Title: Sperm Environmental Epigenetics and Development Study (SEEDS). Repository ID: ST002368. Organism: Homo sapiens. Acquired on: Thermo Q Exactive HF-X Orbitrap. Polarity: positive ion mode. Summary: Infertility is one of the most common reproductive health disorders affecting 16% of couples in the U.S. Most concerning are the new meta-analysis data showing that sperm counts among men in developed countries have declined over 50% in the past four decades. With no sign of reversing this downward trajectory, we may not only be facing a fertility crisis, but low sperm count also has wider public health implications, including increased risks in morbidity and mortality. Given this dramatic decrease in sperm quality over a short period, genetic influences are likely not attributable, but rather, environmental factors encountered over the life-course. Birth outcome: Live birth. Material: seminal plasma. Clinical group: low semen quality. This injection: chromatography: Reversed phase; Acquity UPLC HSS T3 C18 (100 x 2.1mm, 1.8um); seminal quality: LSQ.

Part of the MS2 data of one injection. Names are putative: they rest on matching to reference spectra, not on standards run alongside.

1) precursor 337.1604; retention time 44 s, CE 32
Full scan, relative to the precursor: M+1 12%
+++, over 30%: 116.071 [C5H10NO2+]
++, 5 to 30%: 70.065 [C4H8N+],204.087 [C8H14NO5+]
+, up to 5%: 126.055,138.055,144.066,168.066,186.076,222.097
Interpretation: Ion formula probably C13H25N2O8+. (p = 0.60).
Possible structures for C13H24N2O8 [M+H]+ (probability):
- 0.43 CC(=O)NC1C(O)OC(CO)C(O)C1OC(C)CNCC(=O)O
- 0.57 other

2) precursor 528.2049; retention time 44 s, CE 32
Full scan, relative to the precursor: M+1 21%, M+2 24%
+++, over 30%: 110.071 [C5H8N3+],156.077 [C6H10N3O2+],528.206 [precursor]
++, 5 to 30%: 84.045 [C4H6NO+],88.039 [C3H6NO2+],133.061 [C4H9N2O3+],221.103,227.066 [C9H11N2O5+],244.093 [C9H14N3O5+],249.099 [C11H13N4O3+],267.109 [C11H15N4O4+],285.120 [C11H17N4O5+],396.154
+, up to 5%: 138.054 [C7H8NO2+],204.087 [C8H14NO5+],373.139,413.178,510.196
Interpretation: C20H30N7O10+; most likely C20H29N7O10 as [M+H]+. No structure assigned. Likely class: Polypeptides. (p = 1.00).
Possible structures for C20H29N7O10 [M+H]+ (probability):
- 0.21 NC(=O)CCC(NC(=O)C(N)CC(=O)O)C(=O)NC(CCC(=O)O)C(=O)NC(Cc1cnc[nH]1)C(=O)O (in silico)
- 0.79 other

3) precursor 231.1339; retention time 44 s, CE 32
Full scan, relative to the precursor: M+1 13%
+++, over 30%: 116.071 [C5H10NO2+]
++, 5 to 30%: 56.050 [C3H6N+],70.065 [C4H8N+],74.060 [C3H8NO+],84.044 [C4H6NO+],102.055 [C4H8NO2+],130.050 [C5H8NO3+],148.061 [C5H10NO4+ (C5H9N lost)],170.045
+, up to 5%: 58.065,120.066,129.139,160.080,167.082,175.119,185.093,186.095,213.088
Interpretation: The ion is C10H19N2O4+. Likely class: Carboxylic acids and derivatives. (p = 1.00)

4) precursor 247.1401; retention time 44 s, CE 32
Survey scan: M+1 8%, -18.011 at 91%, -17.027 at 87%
+++, over 30%: 70.065 [C4H8N+],116.071 [C5H10NO2+],247.142 [precursor]
++, 5 to 30%: 90.055 [C3H8NO2+],98.984,114.067,115.087 [C5H11N2O+],132.077 [C4H10N3O2+],133.097 [C5H13N2O2+],157.061 [C6H9N2O3+ (C3H10N2O lost)],158.093 [C6H12N3O2+ (C3H7NO2 lost)],159.076 [C6H11N2O3+ (C3H8N2O lost)],173.021,202.119 [C8H16N3O3+ (CH3NO lost)],229.127
+, up to 5%: 87.055 [C3H7N2O+],97.028 [C5H5O2+],115.038 [C5H7O3+]
Interpretation: C9H19N4O4+; most likely C9H18N4O4 as [M+H]+. No structure assigned. Likely class: Carboxylic acids and derivatives. (p = 0.86).
Possible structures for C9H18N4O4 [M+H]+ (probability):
- 0.30 N-omega-carboxyethyl-arginine, CC(NC(N)=NCCCC(N)C(=O)O)C(=O)O
- 0.05 CC(O)C(=O)NC(=N)NCCCC(N)C(=O)O (in silico)
- 0.65 other

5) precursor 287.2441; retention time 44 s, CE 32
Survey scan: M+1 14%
+++, over 30%: 100.076 [C5H10NO+],171.149 [C9H19N2O+],287.244 [precursor]
++, 5 to 30%: 269.234 [C14H29N4O+ (H2O lost)]
+, up to 5%: 72.045,72.081,112.112
Interpretation: The ion is C14H31N4O2+. Likely class: Carboximidic acids and derivatives. (p = 1.00)

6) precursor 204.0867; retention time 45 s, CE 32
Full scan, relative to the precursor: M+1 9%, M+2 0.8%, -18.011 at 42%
+++, over 30%: 126.055 [C6H8NO2+ (C2H6O3 lost)],138.055 [C7H8NO2+ (CH6O3 lost)],144.066 [C6H10NO3+ (C2H4O2 lost)]
++, 5 to 30%: 84.044 [C4H6NO+],96.044 [C5H6NO+],98.060 [C5H8NO+],168.065 [C8H10NO3+ (2 H2O lost)],186.076 [C8H12NO4+ (H2O lost)],204.086 [precursor]
+, up to 5%: 60.045,72.045,81.033,97.028,99.044,108.044,109.028,127.039,168.096
Interpretation: The ion is C8H14NO5+. Likely class: Organooxygen compounds. (p = 1.00)

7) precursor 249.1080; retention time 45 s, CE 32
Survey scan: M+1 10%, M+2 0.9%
+++, over 30%: 74.060 [C3H8NO+],148.060 [C5H10NO4+],249.108 [precursor]
++, 5 to 30%: 56.050 [C3H6N+],84.044 [C4H6NO+],102.055 [C4H8NO2+],130.050 [C5H8NO3+],170.044 [C7H8NO4+ (C2H9NO2 lost)],203.104,231.098 [C9H15N2O5+ (H2O lost)]
+, up to 5%: 57.034,58.065,140.071,167.082,168.066,185.093,213.087
Interpretation: The ion is C9H17N2O6+. Likely class: Carboxylic acids and derivatives. (p = 1.00)

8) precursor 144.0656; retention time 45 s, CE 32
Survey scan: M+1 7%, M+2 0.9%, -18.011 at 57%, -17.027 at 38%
+++, over 30%: 144.065 [precursor]
++, 5 to 30%: 69.034 [C4H5O+ (C2H5NO2 lost)],71.049 [C4H7O+ (C2H3NO2 lost)],72.044 [C3H6NO+ (C3H4O2 lost)],72.081 [C4H10N+ (C2O3 lost)],81.033 [C5H5O+ (CH5NO2 lost)],83.049 [C5H7O+ (CH3NO2 lost)],84.044 [C4H6NO+ (C2H4O2 lost)],84.081,98.060 [C5H8NO+ (CH2O2 lost)],99.044 [C5H7O2+ (CH3NO lost)],100.076 [C5H10NO+ (CO2 lost)],109.028 [C6H5O2+ (H2O + NH3 lost)],126.055 [C6H8NO2+ (H2O lost)]
+, up to 5%: 70.065 [C4H8N+ (C2H2O3 lost)],83.012 [C4H3O2+ (C2H7NO lost)],96.044 [C5H6NO+ (CH4O2 lost)],98.024 [C4H4NO2+ (C2H6O lost)]
Interpretation: The ion is C6H10NO3+. Possibly formed in the source. (p = 0.99)

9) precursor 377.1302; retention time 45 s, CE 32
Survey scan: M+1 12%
+++, over 30%: 191.066 [C6H11N2O5+]
++, 5 to 30%: 70.029 [C3H4NO+],76.039 [C2H6NO2+],84.044 [C4H6NO+],102.055 [C4H8NO2+],124.040 [C6H6NO2+],141.066 [C6H9N2O2+],145.061 [C5H9N2O3+],159.077 [C6H11N2O3+],187.071 [C7H11N2O4+]
+, up to 5%: 96.044,173.056,181.061,227.066,284.088,302.099,359.120,377.126
Interpretation: C13H21N4O9+; most likely C13H20N4O9 as [M+H]+. No structure assigned. (p = 1.00).
Possible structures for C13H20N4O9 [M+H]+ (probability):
- 0.11 NCC(=O)NC(CCC(=O)O)C(=O)NC(CC(=O)O)C(=O)NCC(=O)O (in silico)
- 0.89 other

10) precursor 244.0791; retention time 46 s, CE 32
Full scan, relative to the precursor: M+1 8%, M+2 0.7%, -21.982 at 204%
+++, over 30%: 244.079 [precursor]
++, 5 to 30%: 70.065 [C4H8N+],115.087,156.066 [C7H10NO3+ (CH5NaO3 lost)],173.092,184.061 [C8H10NO4+ (H5NaO2 lost)],226.068 [C8H13NNaO5+ (H2O lost)],227.103
+, up to 5%: 61.016,84.045 [C4H6NO+],98.060 [C5H8NO+],130.050 [C5H8NO3+],141.049,147.077,166.051,198.124,199.107,200.121
Interpretation: C8H15NNaO6+; most likely C8H15NO6 as [M+Na]+. No structure assigned. Likely class: Organooxygen compounds. (p = 0.98).
Possible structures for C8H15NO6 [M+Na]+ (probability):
- 0.10 N-Acetyl-D-Mannosamine, CC(=O)NC(C=O)C(O)C(O)C(O)CO
- 0.06 N-acetylglucosamine, CC(=O)NC1C(O)OC(CO)C(O)C1O
- 0.84 other

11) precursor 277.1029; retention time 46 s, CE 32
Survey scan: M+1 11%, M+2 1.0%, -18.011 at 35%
+++, over 30%: 84.045 [C4H6NO+],130.050 [C5H8NO3+],148.061 [C5H10NO4+],241.082 [C10H13N2O5+ (2 H2O lost)],259.093 [C10H15N2O6+ (H2O lost)]
++, 5 to 30%: 102.055 [C4H8NO2+],167.083,195.078,213.087 [C9H13N2O4+ (CH2O2 + H2O lost)]
+, up to 5%: 56.050,106.004,129.067,148.087,223.073,277.106 [precursor]
Interpretation: The ion is C10H17N2O7+. Likely class: Carboxylic acids and derivatives. (p = 1.00)

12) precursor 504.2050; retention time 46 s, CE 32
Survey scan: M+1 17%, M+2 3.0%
+++, over 30%: 87.055 [C3H7N2O+],132.077 [C4H10N3O2+],226.082 [C9H12N3O4+],243.109 [C9H15N4O4+],262.104 [C9H16N3O6+],358.135 [C13H20N5O7+]
++, 5 to 30%: 84.044 [C4H6NO+],101.071 [C4H9N2O+],115.050 [C4H7N2O2+],130.050 [C5H8NO3+],147.076 [C5H11N2O3+],181.062 [C8H9N2O3+],209.056 [C9H9N2O4+],227.066 [C9H11N2O5+],244.092 [C9H14N3O5+],324.082 [C13H14N3O7+],341.110 [C13H17N4O7+],504.204 [precursor]
Interpretation: C18H30N7O10+; most likely C18H29N7O10 as [M+H]+. No structure assigned. Likely class: Polypeptides. (p = 1.00).
Possible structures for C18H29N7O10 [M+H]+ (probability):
- 0.21 NC(=O)CCC(NC(=O)C(CC(=O)O)NC(=O)C(CCC(N)=O)NC(=O)C(N)CC(N)=O)C(=O)O (in silico)
- 0.79 other

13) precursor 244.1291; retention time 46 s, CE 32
+++, over 30%: 70.065 [C4H8N+],115.087 [C5H11N2O+],156.066 [C7H10NO3+ (C3H8N2O lost)],173.092 [C7H13N2O3+ (C3H5NO lost)],184.061 [C8H10NO4+ (C2H8N2 lost)],226.070,227.103 [C10H15N2O4+ (NH3 lost)],244.130 [precursor]
++, 5 to 30%: 84.044 [C4H6NO+],98.060 [C5H8NO+],116.071 [C5H10NO2+],128.071 [C6H10NO2+],130.050 [C5H8NO3+],141.049,147.077 [C5H11N2O3+ (C5H7NO lost)],198.123 [C9H16N3O2+ (CH2O2 lost)],199.107 [C9H15N2O3+ (CH3NO lost)],201.087 [C8H13N2O4+ (C2H5N lost)]
Interpretation: The ion is C10H18N3O4+. (p = 0.94)

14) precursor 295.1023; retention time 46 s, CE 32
+++, over 30%: 57.034 [C3H5O+],73.029 [C3H5O2+],74.097,85.029 [C4H5O2+],97.029 [C5H5O2+],115.039 [C5H7O3+]
++, 5 to 30%: 61.029 [C2H5O2+],69.034 [C4H5O+],84.044,84.081,87.044 [C4H7O2+],127.039 [C6H7O3+],129.102,133.050 [C5H9O4+],145.050 [C6H9O4+],163.060 [C6H11O5+],174.969,241.071 [C11H13O6+ (3 H2O lost)]
Interpretation: The ion is C11H19O9+. (p = 1.00).
Possible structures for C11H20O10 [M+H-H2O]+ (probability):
- 0.15 Vicianose, OC1COC(OCC2OC(O)C(O)C(O)C2O)C(O)C1O
- 0.03 O=CC(O)C(O)C(O)COC1OC(CO)C(O)C(O)C1O
- 0.82 other

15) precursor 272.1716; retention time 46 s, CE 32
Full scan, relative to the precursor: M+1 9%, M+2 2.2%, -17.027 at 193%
+++, over 30%: 70.065 [C4H8N+ pyrrolinium (proline/pyrrolidine immonium)],272.172 [precursor]
++, 5 to 30%: 60.056,110.071 [C5H8N3+],112.087 [C5H10N3+],116.071 [C5H10NO2+],157.109 [C6H13N4O+],175.119 [C6H15N4O2+ (piece *NC(CCCNC(=N)N)C(=O)O)],213.123 [C10H17N2O3+ (piece *CCCC(NC(=O)C1CCCN1)C(=O)O)],254.160 [C11H20N5O2+ (H2O lost)],255.145 [C11H19N4O3+ (NH3 lost)]
+, up to 5%: 84.044 [C4H6NO+],84.081 [C5H10N+],88.039,98.060 [C5H8NO+ (piece *C(=O)C1CCCN1)],140.083 [C6H10N3O+],158.093 [C6H12N3O2+ (piece *C(CCCNC(=N)N)C(=O)O)],195.113 [C10H15N2O2+ (CH7N3O lost)]
Interpretation: [M+H]+, C11H21N5O3, N=C(N)NCCCC(NC(=O)C1CCCN1)C(=O)O, Prolylarginine [level 2]. Compound class: Organic acids and derivatives > Carboxylic acids and derivatives.

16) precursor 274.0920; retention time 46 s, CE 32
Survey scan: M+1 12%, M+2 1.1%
+++, over 30%: 121.029 [C7H5O2+],167.034 [C8H7O4+],197.045 [C9H9O5+ (C2H7NO2 lost)],274.092 [precursor]
++, 5 to 30%: 60.045 [C2H6NO+],103.039 [C4H7O3+],123.045 [C7H7O2+],138.055 [C7H8NO2+],150.055 [C8H8NO2+],151.039 [C8H7O3+],166.050 [C8H8NO3+],172.061 [C7H10NO4+],178.049 [C9H8NO3+ (C2H8O4 lost)],179.033 [C9H7O4+ (C2H9NO3 lost)],196.060 [C9H10NO4+ (C2H6O3 lost)],214.072 [C9H12NO5+ (C2H4O2 lost)],215.055 [C9H11O6+ (C2H5NO lost)],232.082 [C9H14NO6+ (C2H2O lost)]
Interpretation: The ion is C11H16NO7+. Likely class: Organooxygen compounds. (p = 1.00)

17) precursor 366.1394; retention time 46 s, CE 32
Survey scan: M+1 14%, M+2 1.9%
+++, over 30%: 138.055 [C7H8NO2+],168.066 [C8H10NO3+]
++, 5 to 30%: 126.055 [C6H8NO2+],186.076 [C8H12NO4+],204.087 [C8H14NO5+],366.139 [precursor]
+, up to 5%: 84.044,96.044 [C5H6NO+],98.060,144.065
Interpretation: The ion is C14H24NO10+. Likely class: Organooxygen compounds. (p = 1.00)

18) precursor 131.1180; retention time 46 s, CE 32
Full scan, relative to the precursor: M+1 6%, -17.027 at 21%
+++, over 30%: 72.081 [C4H10N+ (C2H5NO lost)],114.091 [C6H12NO+ (NH3 lost)]
++, 5 to 30%: 72.044 [C3H6NO+ (C3H9N lost)],131.118 [precursor]
+, up to 5%: 60.045,90.055,115.095
Interpretation: The ion is C6H15N2O+. Likely class: Carboximidic acids and derivatives. Possibly formed in the source. (p = 1.00)

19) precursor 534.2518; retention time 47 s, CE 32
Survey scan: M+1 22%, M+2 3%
+++, over 30%: 175.119 [C6H15N4O2+],304.161 [C11H22N5O5+],534.252 [precursor]
++, 5 to 30%: 70.065 [C4H8N+],102.055 [C4H8NO2+],112.087 [C5H10N3+],116.071 [C5H10NO2+],140.070 [C7H10NO2+],158.093 [C6H12N3O2+],203.103 [C8H15N2O4+],231.098 [C9H15N2O5+],269.125 [C11H17N4O4+],287.135 [C11H19N4O5+]
+, up to 5%: 84.044 [C4H6NO+],115.087 [C5H11N2O+],154.061 [C6H8N3O2+],168.066 [C8H10NO3+],490.226 [C18H32N7O9+ (C2H4O lost)]
Interpretation: C20H36N7O10+; most likely C20H35N7O10 as [M+H]+. No structure assigned. Likely class: Polypeptides. (p = 1.00).
Possible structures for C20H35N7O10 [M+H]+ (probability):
- 0.18 CC(O)C(N)C(=O)NC(CCC(=O)O)C(=O)NC(CCC(=O)O)C(=O)NC(CCCNC(=N)N)C(=O)O (in silico)
- 0.82 other

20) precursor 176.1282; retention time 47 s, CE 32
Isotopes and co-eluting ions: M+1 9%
+++, over 30%: 117.055 [C5H9O3+ (C3H9N lost)],176.129 [precursor]
++, 5 to 30%: 60.081 [C3H10N+],70.065 [C4H8N+],130.098,148.087,158.081
+, up to 5%: 60.056,71.049 [C4H7O+],81.045,87.044 [C4H7O2+ (C4H11NO lost)],98.060,99.044 [C5H7O2+ (C3H11NO lost)],102.092 [C5H12NO+ (C3H6O2 lost)],109.040,113.079,116.071,134.082 [C5H12NO3+ (C3H6 lost)]
Interpretation: The ion is C8H18NO3+. (p = 0.99).
Possible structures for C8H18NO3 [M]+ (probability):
- 0.17 [(2R)-2-hydroxy-4-methoxy-4-oxobutyl]-trimethylazanium, COC(=O)CC(O)C[N+](C)(C)C
- 0.83 other

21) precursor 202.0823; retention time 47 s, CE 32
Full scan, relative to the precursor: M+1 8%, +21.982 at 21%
+++, over 30%: 114.066 [C4H8N3O+ (C3H4O3 lost)]
++, 5 to 30%: 202.079
+, up to 5%: 100.076,142.087,143.090
Interpretation: The ion is C7H12N3O4+. (p = 1.00)

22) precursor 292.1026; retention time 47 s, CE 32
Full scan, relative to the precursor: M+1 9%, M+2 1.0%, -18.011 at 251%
+++, over 30%: 103.039 [C4H7O3+],121.029 [C7H5O2+],167.034 [C8H7O4+],179.034 [C9H7O4+],197.045 [C9H9O5+ (C2H9NO3 lost)],214.071 [C9H12NO5+ (C2H6O3 lost)],232.081 [C9H14NO6+ (C2H4O2 lost)],274.092 [C11H16NO7+ (H2O lost)],292.102 [precursor]
++, 5 to 30%: 60.045 [C2H6NO+],84.045 [C4H6NO+],123.045 [C7H7O2+],126.055 [C6H8NO2+],150.055 [C8H8NO2+],151.039 [C8H7O3+],154.050 [C7H8NO3+],172.061 [C7H10NO4+],196.061 [C9H10NO4+ (C2H8O4 lost)]
Interpretation: The ion is C11H18NO8+. Likely class: Organooxygen compounds. (p = 1.00)

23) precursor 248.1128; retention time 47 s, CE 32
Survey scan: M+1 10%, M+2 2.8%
+++, over 30%: 85.029 [C4H5O2+],248.113 [precursor]
++, 5 to 30%: 60.081 [C3H10N+],144.102 [C7H14NO2+],204.124 [C9H18NO4+ (CO2 lost)]
+, up to 5%: 62.024,62.031,67.039,74.060,84.043,84.080,103.039 [C4H7O3+],110.072,120.066,144.127,144.979,189.041,221.105
Interpretation: Fragments are those of a acylcarnitine. Mass fits CAR 3:1;O2, C10H17NO6, as [M+H]+. The places of the oxygens and of any double bond are not determined.

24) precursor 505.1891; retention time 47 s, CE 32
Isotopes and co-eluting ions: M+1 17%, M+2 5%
+++, over 30%: 84.044 [C4H6NO+],133.061 [C4H9N2O3+],147.077 [C5H11N2O3+],244.093 [C9H14N3O5+],262.103 [C9H16N3O6+],359.120 [C13H19N4O8+]
++, 5 to 30%: 70.029 [C3H4NO+],88.039 [C3H6NO2+],129.066 [C5H9N2O2+],130.050 [C5H8NO3+],185.056 [C7H9N2O4+],198.088 [C8H12N3O3+],216.098 [C8H14N3O4+],226.083 [C9H12N3O4+],227.066 [C9H11N2O5+],245.077 [C9H13N2O6+],342.094 [C13H16N3O8+],505.190 [precursor]
Interpretation: C18H29N6O11+; most likely C18H28N6O11 as [M+H]+. No structure assigned. Likely class: Polypeptides. (p = 1.00)

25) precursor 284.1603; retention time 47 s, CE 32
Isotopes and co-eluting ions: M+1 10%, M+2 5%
+++, over 30%: 72.081 [C4H10N+],84.044 [C4H6NO+],110.071 [C5H8N3+],126.055 [C6H8NO2+],138.055 [C7H8NO2+],168.065 [C8H10NO3+],186.076 [C8H12NO4+ (C5H10N2 lost)],267.133 [C13H19N2O4+ (NH3 lost)],284.162 [precursor]
++, 5 to 30%: 98.060 [C5H8NO+],109.028 [C6H5O2+],144.066 [C6H10NO3+],147.076 [C5H11N2O3+],156.077 [C6H10N3O2+],178.050,196.060 [C9H10NO4+ (C4H12N2 lost)],224.023,249.127
Interpretation: The ion is C13H22N3O4+. (p = 0.91)

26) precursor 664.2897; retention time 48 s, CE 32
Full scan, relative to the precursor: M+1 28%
+++, over 30%: 74.060 [C3H8NO+],84.044 [C4H6NO+],101.071 [C4H9N2O+],119.082 [C4H11N2O2+],195.075 [C7H9N5O2+•],198.087 [C8H12N3O3+],216.097,230.114 [C9H16N3O4+],312.128,435.186,664.292 [precursor]
++, 5 to 30%: 60.045 [C2H6NO+],217.082,234.108 [C8H16N3O5+],330.142,417.173,541.238,559.251 [C26H35N6O8+]
Interpretation: Best formula C30H39F2N7O8 as [M+H]+; not identified further.

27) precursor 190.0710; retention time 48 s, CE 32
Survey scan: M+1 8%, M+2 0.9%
+++, over 30%: 100.039 [C4H6NO2+ (C3H6O3 lost)],102.055 [C4H8NO2+ (C3H4O3 lost)],144.066 [C6H10NO3+ (CH2O2 lost)],146.045 [C5H8NO4+ (C2H4O lost)]
++, 5 to 30%: 56.050 [C3H6N+],70.065 [C4H8N+],72.044 [C3H6NO+],74.060 [C3H8NO+],82.029 [C4H4NO+],84.044 [C4H6NO+],98.060 [C5H8NO+ (C2H4O4 lost)],128.035 [C5H6NO3+ (C2H6O2 lost)],128.070 [C6H10NO2+ (CH2O3 lost)],190.072 [precursor]
+, up to 5%: 57.034,110.025,118.050,126.055 [C6H8NO2+ (CH2O2 + H2O lost)]
Interpretation: C7H12NO5+; most likely C7H11NO5 as [M+H]+. No structure assigned. Likely class: Carboxylic acids and derivatives. (p = 0.91)

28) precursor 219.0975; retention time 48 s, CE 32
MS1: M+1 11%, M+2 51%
+++, over 30%: 112.076 [C6H10NO+]
++, 5 to 30%: 84.081 [C5H10N+],130.086 [C6H12NO2+ (C2H3NO3 lost)],156.065 [C7H10NO3+ (CH5NO2 lost)]
+, up to 5%: 129.102 [C6H13N2O+ (C2H2O4 lost)],147.112,173.093,175.108,219.097 [precursor]
Interpretation: C8H15N2O5+; most likely C8H14N2O5 as [M+H]+. No structure assigned. Likely class: Carboxylic acids and derivatives. (p = 0.91)

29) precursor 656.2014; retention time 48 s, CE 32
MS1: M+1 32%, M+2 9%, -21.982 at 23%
+++, over 30%: 138.055 [C7H8NO2+],365.105 [C12H22NaO11+]
++, 5 to 30%: 126.055 [C6H8NO2+],168.066 [C8H10NO3+],186.076 [C8H12NO4+],204.087 [C8H14NO5+],274.092 [C11H16NO7+],314.084 [C11H17NNaO8+],366.138 [C12H25NNaO10+],656.202 [precursor]
+, up to 5%: 121.029,144.066,167.034,197.043,292.102,305.083,365.185,612.216
Interpretation: [M+Na]+ of C23H39NO19: Glycan 3'-Sialyllactose, CC(=O)NC1C(O)CC(OC2C(O)C(CO)OC(OC3C(CO)OC(O)C(O)C3O)C2O)(C(=O)O)OC1C(O)C(O)CO, or an isomer much like it. Likely class: Organooxygen compounds. (p = 0.94).
Possible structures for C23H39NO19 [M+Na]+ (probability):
- 0.05 Glycan 3'-Sialyllactose, CC(=O)NC1C(O)CC(OC2C(O)C(CO)OC(OC3C(CO)OC(O)C(O)C3O)C2O)(C(=O)O)OC1C(O)C(O)CO
- 0.05 CC(=O)NC1C(O)CC(OCC2OC(OC(C(O)CO)C(O)C(O)C=O)C(O)C(O)C2O)(C(=O)O)OC1C(O)C(O)CO
- 0.04 CC(=O)NC1C(O)CC(OC2C(CO)OC(OC3C(CO)OC(O)C(O)C3O)C(O)C2O)(C(=O)O)OC1C(O)C(O)CO
- 0.03 CC(=O)NC1C(O)CC(OC2C(O)C(CO)OC(OCC3OC(O)C(O)C(O)C3O)C2O)(C(=O)O)OC1C(O)C(O)CO
- 0.83 other
